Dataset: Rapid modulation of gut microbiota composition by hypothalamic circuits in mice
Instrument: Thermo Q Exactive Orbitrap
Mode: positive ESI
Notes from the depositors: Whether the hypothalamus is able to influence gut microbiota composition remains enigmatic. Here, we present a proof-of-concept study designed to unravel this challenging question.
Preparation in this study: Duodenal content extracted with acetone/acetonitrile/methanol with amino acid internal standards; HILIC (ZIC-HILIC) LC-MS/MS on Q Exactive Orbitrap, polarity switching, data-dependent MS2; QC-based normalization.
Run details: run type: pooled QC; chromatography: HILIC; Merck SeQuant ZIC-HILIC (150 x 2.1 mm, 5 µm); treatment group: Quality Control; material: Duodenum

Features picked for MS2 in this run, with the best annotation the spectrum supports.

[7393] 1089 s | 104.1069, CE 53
58.0655	100	C3H8N+ (loss of C2H6O)
104.1071	42	C5H14NO+ precursor
87.0443	23
60.0811	17	C3H10N+ (loss of C2H4O)
69.0337	9
86.0602	6
56.0499	2
68.0497	1
76.9103	1
55.9913	1
Call: Ion formula C5H14NO+; adduct and structure open. Likely class: Organonitrogen compounds. Confidence 1.00.

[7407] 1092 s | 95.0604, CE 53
54.0343	100	C3H4N+ (loss of C2H3N)
95.0603	3	C5H7N2+ precursor
55.0420	3
53.9978	3
Call: Ion formula C5H7N2+; adduct and structure open. Confidence 1.00.

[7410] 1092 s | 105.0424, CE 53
64.0161	100	C2H3NNa+ (loss of C2H3N)
59.0688	29
92.0020	16
Call: Ion formula C4H6N2Na+; adduct and structure open. Another ion of the same compound would help confirm this. Confidence 0.95.

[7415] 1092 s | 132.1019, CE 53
70.0653	100	C4H8N+ (loss of C2H6O2)
87.1000	48
92.0019	12
69.0479	11
86.0960	10	C5H12N+ (loss of CH2O2)
57.9018	10
59.9584	8
Call: Likely formula C6H13NO2 ([M+H]+, ion C6H14NO2+). Likely class: Carboxylic acids and derivatives. Confidence 0.96.
Chance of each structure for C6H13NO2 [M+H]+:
  Leucine, CC(C)CC(N)C(=O)O: 14%
  Isoleucine, CCC(C)C(N)C(=O)O: 4%
  N-Methylvaline, CNC(C(=O)O)C(C)C: 3%
  something else: 79%

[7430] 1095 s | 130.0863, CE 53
88.0394	100	C3H6NO2+ (loss of C3H6)
84.0809	81	C5H10N+ (loss of CH2O2)
71.0129	79	C3H3O2+ (loss of C3H9N)
130.0865	23	C6H12NO2+ precursor
70.0653	20	C4H8N+ (loss of C2H4O2)
74.0965	19	C4H12N+ (loss of C2O2)
57.0702	12	C4H9+ (loss of C2H3NO2)
85.0399	9
56.0498	8	C3H6N+ (loss of C3H6O2)
106.0824	6
101.8780	5
70.0291	5	C3H4NO+ (loss of C3H8O)
66.0227	4
Call: Ion formula C6H12NO2+; adduct and structure open. Likely class: Carboxylic acids and derivatives. Confidence 1.00.

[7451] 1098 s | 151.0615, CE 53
151.0617	100	C6H7N4O+ precursor
110.0350	11	C4H4N3O+ (loss of C2H3N)
133.0511	7	C6H5N4+ (loss of H2O)
94.0402	5	C4H4N3+ (loss of C2H3NO)
55.0295	5	C2H3N2+ (loss of C4H4N2O)
124.0508	4	C5H6N3O+ (loss of HCN)
106.0400	3	C5H4N3+ (loss of CH3NO)
82.0401	3	C3H4N3+ (loss of C3H3NO)
108.0557	3	C5H6N3+ (loss of HNCO)
81.0449	3	C4H5N2+ (loss of C2H2N2O)
69.0450	2	C3H5N2+ (loss of C3H2N2O)
96.0556	2	C4H6N3+ (loss of C2HNO)
67.0293	1	C3H3N2+ (loss of C3H4N2O)
79.0291	1	C4H3N2+ (loss of C2H4N2O)
128.0462	1
99.0953	1
Call: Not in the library, but it fragments like Hypoxanthine (O=c1[nH]cnc2[nH]cnc12) offset by +14.0157 = +CH2. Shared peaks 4, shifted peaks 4. Likely C6H6N4O, observed as [M+H]+. The scaffold is a hypothesis.

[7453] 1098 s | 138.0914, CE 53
121.0649	100	C8H9O+ (loss of NH3)
95.0491	28	C6H7O+ (loss of C2H5N)
103.0545	24	C8H7+ (loss of H2O + NH3)
138.0913	22	C8H12NO+ precursor
93.0701	22	C7H9+ (loss of CH3NO)
91.0541	19	C7H7+ (loss of CH5NO)
91.9379	10
61.0063	10
75.0757	10
Call: Ion formula C8H12NO+; adduct and structure open. Likely class: Benzene and substituted derivatives. Confidence 1.00.

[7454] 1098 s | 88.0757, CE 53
88.0758	100	C4H10NO+ precursor
70.0654	29	C4H8N+ (loss of H2O)
71.0129	18
71.0858	3
Call: Likely formula C4H9NO ([M+H]+, ion C4H10NO+). Confidence 0.97.
Chance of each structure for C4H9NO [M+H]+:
  2-(1-Aziridinyl)ethanol, OCCN1CC1: 32%
  pyrrolidin-3-ol, OC1CCNC1: 6%
  3-aminobutan-2-one, CC(=O)C(C)N: 5%
  something else: 57%
